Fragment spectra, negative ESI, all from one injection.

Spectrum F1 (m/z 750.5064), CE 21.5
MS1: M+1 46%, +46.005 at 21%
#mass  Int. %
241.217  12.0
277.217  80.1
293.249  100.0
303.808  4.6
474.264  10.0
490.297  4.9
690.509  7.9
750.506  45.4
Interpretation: Likely formula C42H74NO8P ([M-H]-, ion C42H73NO8P-). Likely class: Glycerophospholipids. (p = 0.99). RT 12.6 min.
Fragment ions: 241.217 C15H29O2-; 277.217 C18H29O2-; 293.249 C19H33O2-; 750.506 precursor

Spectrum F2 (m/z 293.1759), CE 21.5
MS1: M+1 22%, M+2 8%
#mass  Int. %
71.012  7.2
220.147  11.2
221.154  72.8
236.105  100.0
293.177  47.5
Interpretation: Likely formula C17H26O4 ([M-H]-, ion C17H25O4-). (p = 0.99). RT 12.6 min.
Fragment ions: 220.147 C14H20O2-•; 221.154 C14H21O2- (C3H4O2 lost); 236.105 C13H16O4-•; 293.177 precursor
Possible structures for C17H26O4 [M-H]- (probability): CC(C)(C)C1=CC(O)(CCC(=O)O)C=C(C(C)(C)C)C1=O (0.37); CCOC(=O)C1=CC(O)(C(C)(C)C)C(=O)C(C(C)(C)C)=C1 (0.04); (3,5-ditert-butyl-4-hydroxyphenyl) 3-hydroxypropanoate, CC(C)(C)c1cc(OC(=O)CCO)cc(C(C)(C)C)c1O (0.04); not listed (0.55)

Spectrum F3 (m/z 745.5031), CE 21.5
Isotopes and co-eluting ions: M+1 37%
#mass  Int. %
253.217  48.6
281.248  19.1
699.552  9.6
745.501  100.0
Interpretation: Likely formula C40H75O10P ([M-H]-, ion C40H74O10P-). Likely class: Glycerophospholipids. (p = 1.00). RT 12.7 min.
Fragment ions: 253.217 C16H29O2-; 281.248 C18H33O2-; 745.501 precursor

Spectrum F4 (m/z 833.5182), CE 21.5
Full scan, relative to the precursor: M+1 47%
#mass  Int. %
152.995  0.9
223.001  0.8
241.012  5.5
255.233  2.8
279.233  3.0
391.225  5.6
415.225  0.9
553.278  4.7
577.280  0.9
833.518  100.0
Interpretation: PI 16:0_18:2, C43H79O13P, [M-H]-; phosphatidylinositol by its class-specific fragments. Double-bond positions are not determined. RT 12.7 min.
Fragment ions: 223.001 C6H8O7P-; 241.012 C6H10O8P-; 255.233 C16H31O2-; 279.233 C18H31O2-; 391.225 C19H36O6P-; 415.225 C21H36O6P-; 553.278 C25H46O11P-; 833.518 precursor

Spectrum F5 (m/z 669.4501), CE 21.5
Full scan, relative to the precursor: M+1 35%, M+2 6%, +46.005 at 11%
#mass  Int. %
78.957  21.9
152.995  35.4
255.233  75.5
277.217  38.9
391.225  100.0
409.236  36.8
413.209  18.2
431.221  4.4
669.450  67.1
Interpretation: phosphatidic acid; PA 16:0_18:3; C37H67O8P; [M-H]-. RT 12.9 min.
Fragment ions: 255.233 C16H31O2-; 277.217 C18H29O2-; 391.225 C19H36O6P-; 409.236 C19H38O7P-; 413.209 C21H34O6P-; 431.221 C21H36O7P-; 669.450 precursor

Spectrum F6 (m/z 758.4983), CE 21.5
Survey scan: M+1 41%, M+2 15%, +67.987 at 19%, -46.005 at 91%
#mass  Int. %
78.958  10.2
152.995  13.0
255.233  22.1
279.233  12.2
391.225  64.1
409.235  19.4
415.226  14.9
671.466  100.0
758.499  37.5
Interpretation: PS 16:0_18:2, C40H74NO10P, [M-H]-; phosphatidylserine by its class-specific fragments. RT 12.7 min.
Fragment ions: 255.233 C16H31O2-; 279.233 C18H31O2-; 391.225 C19H36O6P-; 409.235 C19H38O7P-; 415.226 C21H36O6P-; 671.466 C37H68O8P- (C3H5NO2 lost); 758.499 precursor

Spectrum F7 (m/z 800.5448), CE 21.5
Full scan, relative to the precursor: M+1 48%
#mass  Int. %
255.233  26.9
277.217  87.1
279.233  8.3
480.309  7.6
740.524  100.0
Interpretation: Fragments are those of a phosphatidylcholine. Mass fits PC 16:0_18:3, C42H78NO8P, as [M+HCOO]-. RT 12.8 min.
Fragment ions: 255.233 C16H31O2-; 277.217 C18H29O2-; 279.233 C18H31O2-; 480.309 C23H47NO7P-; 740.524 C41H75NO8P- (C2H4O2 lost)

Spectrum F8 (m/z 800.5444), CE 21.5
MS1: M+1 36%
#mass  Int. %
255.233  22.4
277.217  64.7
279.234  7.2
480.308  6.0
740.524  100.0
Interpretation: [M+HCOO]- of PC 16:0_18:3, C42H78NO8P (rule-based lipid annotation). RT 13.0 min.
Fragment ions: 255.233 C16H31O2-; 277.217 C18H29O2-; 740.524 C41H75NO8P- (C2H4O2 lost)

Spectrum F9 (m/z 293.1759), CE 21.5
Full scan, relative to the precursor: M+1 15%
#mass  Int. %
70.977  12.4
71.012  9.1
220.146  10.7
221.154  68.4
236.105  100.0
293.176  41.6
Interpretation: Likely formula C17H26O4 ([M-H]-, ion C17H25O4-). (p = 0.99). RT 13.0 min.
Fragment ions: 221.154 C14H21O2- (C3H4O2 lost); 236.105 C13H16O4-•; 293.176 precursor
Possible structures for C17H26O4 [M-H]- (probability): CC(C)(C)C1=CC(O)(CCC(=O)O)C=C(C(C)(C)C)C1=O (0.37); CCOC(=O)C1=CC(O)(C(C)(C)C)C(=O)C(C(C)(C)C)=C1 (0.04); (3,5-ditert-butyl-4-hydroxyphenyl) 3-hydroxypropanoate, CC(C)(C)c1cc(OC(=O)CCO)cc(C(C)(C)C)c1O (0.04); not listed (0.55)

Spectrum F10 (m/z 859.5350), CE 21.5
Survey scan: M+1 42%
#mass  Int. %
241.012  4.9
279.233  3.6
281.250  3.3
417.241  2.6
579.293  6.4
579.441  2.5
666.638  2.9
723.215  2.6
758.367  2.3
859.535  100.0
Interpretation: Lipid: PI 18:1_18:2 (C45H81O13P, [M-H]-). Chain lengths come from the fragments; sn-positions and double-bond positions are open. RT 12.7 min.
Fragment ions: 241.012 C6H10O8P-; 279.233 C18H31O2-; 417.241 C21H38O6P-; 579.293 C27H48O11P-; 859.535 precursor

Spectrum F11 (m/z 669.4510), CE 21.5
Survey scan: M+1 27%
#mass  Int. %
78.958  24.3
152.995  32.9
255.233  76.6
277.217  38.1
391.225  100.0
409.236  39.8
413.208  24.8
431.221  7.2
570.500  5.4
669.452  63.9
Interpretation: Fragments are those of a phosphatidic acid. Mass fits PA 16:0_18:3, C37H67O8P, as [M-H]-. Chain lengths come from the fragments; sn-positions and double-bond positions are open. RT 12.6 min.
Fragment ions: 152.995 C3H6O5P-; 255.233 C16H31O2-; 277.217 C18H29O2-; 391.225 C19H36O6P-; 409.236 C19H38O7P-; 431.221 C21H36O7P-; 669.452 precursor

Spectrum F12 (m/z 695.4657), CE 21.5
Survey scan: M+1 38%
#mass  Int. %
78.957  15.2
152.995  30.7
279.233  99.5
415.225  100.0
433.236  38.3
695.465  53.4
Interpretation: Head-group and chain ions give phosphatidic acid: PA 18:2_18:2, C39H69O8P, [M-H]-. Double-bond positions are not determined. RT 12.6 min.
Fragment ions: 279.233 C18H31O2-; 415.225 C21H36O6P-; 433.236 C21H38O7P-; 695.465 precursor

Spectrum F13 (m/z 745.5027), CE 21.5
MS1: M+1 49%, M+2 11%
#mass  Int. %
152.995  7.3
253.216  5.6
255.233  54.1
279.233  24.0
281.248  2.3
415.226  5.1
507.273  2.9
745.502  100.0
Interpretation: phosphatidylglycerol (or its isomer BMP); PG 16:0_18:2; C40H75O10P; [M-H]-. RT 12.9 min.
Fragment ions: 152.995 C3H6O5P-; 253.216 C16H29O2-; 255.233 C16H31O2-; 279.233 C18H31O2-; 281.248 C18H33O2-; 415.226 C21H36O6P-; 507.273 C24H44O9P-; 745.502 precursor

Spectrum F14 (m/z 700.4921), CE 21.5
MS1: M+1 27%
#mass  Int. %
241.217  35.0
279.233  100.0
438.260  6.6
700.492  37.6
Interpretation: Best ion formula, uncertain: C38H71NO8P-. RT 13.0 min.
Fragment ions: 241.217 C15H29O2-; 279.233 C18H31O2-; 700.492 precursor

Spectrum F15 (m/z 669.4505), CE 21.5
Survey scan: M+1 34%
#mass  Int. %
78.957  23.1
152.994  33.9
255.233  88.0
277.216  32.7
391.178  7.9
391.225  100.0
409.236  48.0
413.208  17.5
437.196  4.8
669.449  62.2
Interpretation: Level 3: PA 16:0_18:3 | C37H67O8P | [M-H]-. RT 13.1 min.
Fragment ions: 255.233 C16H31O2-; 277.216 C18H29O2-; 391.225 C19H36O6P-; 409.236 C19H38O7P-; 669.449 precursor

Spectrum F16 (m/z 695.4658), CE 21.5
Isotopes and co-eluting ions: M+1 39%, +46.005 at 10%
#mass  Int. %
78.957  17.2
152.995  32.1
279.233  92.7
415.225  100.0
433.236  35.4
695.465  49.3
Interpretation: [M-H]- of PA 18:2_18:2, C39H69O8P (rule-based lipid annotation). Chain lengths come from the fragments; sn-positions and double-bond positions are open. RT 12.9 min.
Fragment ions: 279.233 C18H31O2-; 415.225 C21H36O6P-; 433.236 C21H38O7P-; 695.465 precursor

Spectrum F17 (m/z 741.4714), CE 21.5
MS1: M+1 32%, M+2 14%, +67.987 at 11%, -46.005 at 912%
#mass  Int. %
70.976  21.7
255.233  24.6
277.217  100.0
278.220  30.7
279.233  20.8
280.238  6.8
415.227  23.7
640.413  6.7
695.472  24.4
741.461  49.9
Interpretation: The ion is C40H70O10P-. Likely class: Glycerophospholipids. (p = 0.97). RT 12.8 min.
Fragment ions: 255.233 C16H31O2-; 277.217 C18H29O2-; 279.233 C18H31O2-

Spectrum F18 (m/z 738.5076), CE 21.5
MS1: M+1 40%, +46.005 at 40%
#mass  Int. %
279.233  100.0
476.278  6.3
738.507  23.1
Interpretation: Level 3: PE 18:2_18:2 | C41H74NO8P | [M-H]-. RT 12.9 min.
Fragment ions: 279.233 C18H31O2-; 476.278 C23H43NO7P-; 738.507 precursor

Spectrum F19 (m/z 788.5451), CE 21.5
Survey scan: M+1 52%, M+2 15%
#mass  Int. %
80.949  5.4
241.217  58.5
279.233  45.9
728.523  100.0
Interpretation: Level 3: PC 15:0_18:2 | C41H78NO8P | [M+HCOO]-. Double-bond positions are not determined. RT 12.4 min.
Fragment ions: 241.217 C15H29O2-; 279.233 C18H31O2-; 728.523 C40H75NO8P- (C2H4O2 lost)

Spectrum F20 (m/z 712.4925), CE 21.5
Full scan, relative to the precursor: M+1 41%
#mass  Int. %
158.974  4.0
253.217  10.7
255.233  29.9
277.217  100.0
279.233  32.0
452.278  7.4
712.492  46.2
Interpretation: Lipid: PE 34:3 (C39H72NO8P, [M-H]-). RT 13.3 min.
Fragment ions: 253.217 C16H29O2-; 255.233 C16H31O2-; 277.217 C18H29O2-; 279.233 C18H31O2-; 452.278 C21H43NO7P-; 712.492 precursor

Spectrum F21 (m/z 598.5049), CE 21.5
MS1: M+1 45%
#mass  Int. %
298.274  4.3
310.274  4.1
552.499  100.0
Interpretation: The ion is C35H68NO6-. Likely class: Sphingolipids. (p = 1.00). RT 13.1 min.
Fragment ions: 298.274 C18H36NO2-; 552.499 C34H66NO4- (CH2O2 lost)

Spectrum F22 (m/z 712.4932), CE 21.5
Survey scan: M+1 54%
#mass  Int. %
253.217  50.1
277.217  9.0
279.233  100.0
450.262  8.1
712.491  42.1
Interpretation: [M-H]- of PE 16:1_18:2, C39H72NO8P (rule-based lipid annotation). RT 12.5 min.
Fragment ions: 253.217 C16H29O2-; 277.217 C18H29O2-; 279.233 C18H31O2-; 450.262 C21H41NO7P-; 712.491 precursor

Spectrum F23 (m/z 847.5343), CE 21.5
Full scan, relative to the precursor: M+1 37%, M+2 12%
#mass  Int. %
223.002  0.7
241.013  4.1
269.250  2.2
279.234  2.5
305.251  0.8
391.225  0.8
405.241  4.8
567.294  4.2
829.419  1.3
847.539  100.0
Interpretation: PI 17:0_18:2, C44H81O13P, [M-H]-; phosphatidylinositol by its class-specific fragments. Double-bond positions are not determined. RT 13.2 min.
Fragment ions: 223.002 C6H8O7P-; 241.013 C6H10O8P-; 279.234 C18H31O2-; 391.225 C19H36O6P-; 405.241 C20H38O6P-; 567.294 C26H48O11P-; 847.539 precursor

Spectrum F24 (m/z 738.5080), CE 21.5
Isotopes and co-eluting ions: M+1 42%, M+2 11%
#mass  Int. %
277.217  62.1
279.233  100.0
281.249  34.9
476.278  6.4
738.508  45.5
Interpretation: Lipid: PE 36:4 (C41H74NO8P, [M-H]-). Sum composition; the individual chains are not resolved. RT 13.3 min.
Fragment ions: 277.217 C18H29O2-; 279.233 C18H31O2-; 281.249 C18H33O2-; 476.278 C23H43NO7P-; 738.508 precursor

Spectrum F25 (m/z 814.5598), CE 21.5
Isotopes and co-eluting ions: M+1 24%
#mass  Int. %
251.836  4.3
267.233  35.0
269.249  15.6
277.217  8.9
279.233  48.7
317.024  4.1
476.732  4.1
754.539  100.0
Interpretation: Fragments are those of a phosphatidylcholine. Mass fits PC 17:1_18:2, C43H80NO8P, as [M+HCOO]-. RT 13.2 min.
Fragment ions: 267.233 C17H31O2-; 269.249 C17H33O2-; 277.217 C18H29O2-; 279.233 C18H31O2-; 754.539 C42H77NO8P- (C2H4O2 lost)

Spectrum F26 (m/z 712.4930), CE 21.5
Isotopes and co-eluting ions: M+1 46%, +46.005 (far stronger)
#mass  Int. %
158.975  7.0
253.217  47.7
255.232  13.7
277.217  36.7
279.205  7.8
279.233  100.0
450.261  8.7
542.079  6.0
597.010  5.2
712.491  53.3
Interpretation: Likely formula C39H72NO8P ([M-H]-, ion C39H71NO8P-). Likely class: Glycerophospholipids. (p = 0.95). RT 12.9 min.
Fragment ions: 253.217 C16H29O2-; 255.232 C16H31O2-; 277.217 C18H29O2-; 279.233 C18H31O2-; 450.261 C21H41NO7P-; 712.491 precursor

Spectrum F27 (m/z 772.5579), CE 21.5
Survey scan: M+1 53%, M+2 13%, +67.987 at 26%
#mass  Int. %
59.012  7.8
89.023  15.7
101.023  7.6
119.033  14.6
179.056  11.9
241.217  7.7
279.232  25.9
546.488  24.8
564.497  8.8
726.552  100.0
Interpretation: The ion is C42H78NO11-. Likely class: Sphingolipids. (p = 0.98). RT 13.0 min.
Fragment ions: 179.056 C6H11O6-; 241.217 C15H29O2-; 279.232 C18H31O2-; 546.488 C35H64NO3-; 726.552 C41H76NO9- (CH2O2 lost)

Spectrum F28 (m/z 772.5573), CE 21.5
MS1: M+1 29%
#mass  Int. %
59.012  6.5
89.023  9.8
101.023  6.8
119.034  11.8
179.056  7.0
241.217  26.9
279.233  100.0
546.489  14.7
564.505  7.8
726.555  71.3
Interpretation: The ion is C42H78NO11-. Likely class: Sphingolipids. (p = 0.98). RT 12.6 min.
Fragment ions: 179.056 C6H11O6-; 241.217 C15H29O2-; 279.233 C18H31O2-; 546.489 C35H64NO3-

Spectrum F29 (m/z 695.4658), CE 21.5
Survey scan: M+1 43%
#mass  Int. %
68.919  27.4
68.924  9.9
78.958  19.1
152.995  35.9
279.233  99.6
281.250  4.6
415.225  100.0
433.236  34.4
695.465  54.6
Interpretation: phosphatidic acid; PA 18:2_18:2; C39H69O8P; [M-H]-. Chain lengths come from the fragments; sn-positions and double-bond positions are open. RT 13.1 min.
Fragment ions: 279.233 C18H31O2-; 415.225 C21H36O6P-; 433.236 C21H38O7P-; 695.465 precursor

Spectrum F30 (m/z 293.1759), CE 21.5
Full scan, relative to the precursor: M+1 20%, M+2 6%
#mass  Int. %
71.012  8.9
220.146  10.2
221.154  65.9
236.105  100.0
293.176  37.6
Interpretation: The ion is C17H25O4-. (p = 1.00). RT 12.5 min.
Fragment ions: 220.146 C14H20O2-•; 221.154 C14H21O2- (C3H4O2 lost); 236.105 C13H16O4-•; 293.176 precursor

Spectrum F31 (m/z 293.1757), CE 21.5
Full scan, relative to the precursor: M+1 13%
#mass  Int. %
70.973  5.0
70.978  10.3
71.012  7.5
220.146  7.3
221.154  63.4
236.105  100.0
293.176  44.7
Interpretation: Likely formula C17H26O4 ([M-H]-, ion C17H25O4-). (p = 0.98). RT 13.2 min.
Fragment ions: 221.154 C14H21O2- (C3H4O2 lost); 236.105 C13H16O4-•; 293.176 precursor
Possible structures for C17H26O4 [M-H]- (probability): CC(C)(C)C1=CC(O)(CCC(=O)O)C=C(C(C)(C)C)C1=O (0.36); CCOC(=O)C1=CC(O)(C(C)(C)C)C(=O)C(C(C)(C)C)=C1 (0.04); (3,5-ditert-butyl-4-hydroxyphenyl) 3-hydroxypropanoate, CC(C)(C)c1cc(OC(=O)CCO)cc(C(C)(C)C)c1O (0.04); not listed (0.56)

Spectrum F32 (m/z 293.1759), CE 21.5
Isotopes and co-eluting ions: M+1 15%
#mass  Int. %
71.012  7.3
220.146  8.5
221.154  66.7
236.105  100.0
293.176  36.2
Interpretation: The ion is C17H25O4-. (p = 1.00). RT 12.8 min.
Fragment ions: 221.154 C14H21O2- (C3H4O2 lost); 236.105 C13H16O4-•; 293.176 precursor

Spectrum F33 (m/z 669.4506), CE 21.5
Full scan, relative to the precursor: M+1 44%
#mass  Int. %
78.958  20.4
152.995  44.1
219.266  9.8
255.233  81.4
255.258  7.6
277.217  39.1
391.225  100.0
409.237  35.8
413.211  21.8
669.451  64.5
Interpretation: Head-group and chain ions give phosphatidic acid: PA 16:0_18:3, C37H67O8P, [M-H]-. RT 13.3 min.
Fragment ions: 255.233 C16H31O2-; 277.217 C18H29O2-; 391.225 C19H36O6P-; 669.451 precursor

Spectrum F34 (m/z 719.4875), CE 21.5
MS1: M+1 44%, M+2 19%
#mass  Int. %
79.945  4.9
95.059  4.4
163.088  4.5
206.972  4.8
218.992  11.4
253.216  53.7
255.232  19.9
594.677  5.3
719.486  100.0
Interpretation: Likely formula C38H73O10P ([M-H]-, ion C38H72O10P-). Likely class: Glycerophospholipids. (p = 0.95). RT 12.5 min.
Fragment ions: 253.216 C16H29O2-; 255.232 C16H31O2-; 719.486 precursor

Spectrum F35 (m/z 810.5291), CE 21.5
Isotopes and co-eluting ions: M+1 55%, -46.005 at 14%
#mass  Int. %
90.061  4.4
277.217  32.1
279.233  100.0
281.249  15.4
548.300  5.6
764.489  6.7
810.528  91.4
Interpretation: The ion is C44H77NO10P-. Likely class: Glycerophospholipids. (p = 0.93). RT 12.9 min.
Fragment ions: 277.217 C18H29O2-; 279.233 C18H31O2-; 281.249 C18H33O2-; 548.300 C26H47NO9P-; 810.528 precursor

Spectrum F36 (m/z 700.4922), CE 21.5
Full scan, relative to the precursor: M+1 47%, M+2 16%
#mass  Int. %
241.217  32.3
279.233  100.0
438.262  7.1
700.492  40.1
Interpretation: Level 3: PE 15:0_18:2 | C38H72NO8P | [M-H]-. RT 13.3 min.
Fragment ions: 241.217 C15H29O2-; 279.233 C18H31O2-; 438.262 C20H41NO7P-; 700.492 precursor

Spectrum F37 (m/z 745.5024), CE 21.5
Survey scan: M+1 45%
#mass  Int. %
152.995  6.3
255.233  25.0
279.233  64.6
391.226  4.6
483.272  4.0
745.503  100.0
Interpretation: Level 3: PG 16:0_18:2 | C40H75O10P | [M-H]-. RT 13.3 min.
Fragment ions: 255.233 C16H31O2-; 279.233 C18H31O2-; 391.226 C19H36O6P-; 483.272 C22H44O9P-; 745.503 precursor

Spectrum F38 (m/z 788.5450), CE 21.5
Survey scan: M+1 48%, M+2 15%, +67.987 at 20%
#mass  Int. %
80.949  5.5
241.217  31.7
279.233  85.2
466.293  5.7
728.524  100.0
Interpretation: phosphatidylcholine; PC 15:0_18:2; C41H78NO8P; [M+HCOO]-. RT 12.8 min.
Fragment ions: 241.217 C15H29O2-; 279.233 C18H31O2-; 466.293 C22H45NO7P-; 728.524 C40H75NO8P- (C2H4O2 lost)

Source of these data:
Source: Solanum lycopersicum
Instrument: Thermo Q Exactive Plus Orbitrap
Preparation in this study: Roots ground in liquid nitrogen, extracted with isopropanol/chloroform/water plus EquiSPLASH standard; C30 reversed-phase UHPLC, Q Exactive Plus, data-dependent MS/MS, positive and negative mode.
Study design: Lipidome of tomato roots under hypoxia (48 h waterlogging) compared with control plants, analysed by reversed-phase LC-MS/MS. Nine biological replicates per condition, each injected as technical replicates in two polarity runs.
Material: roots
Strain: Moneymaker
Extract: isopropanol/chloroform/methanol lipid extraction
Treatment: control (no waterlogging)
Method: C30 reversed phase, negative mode
Data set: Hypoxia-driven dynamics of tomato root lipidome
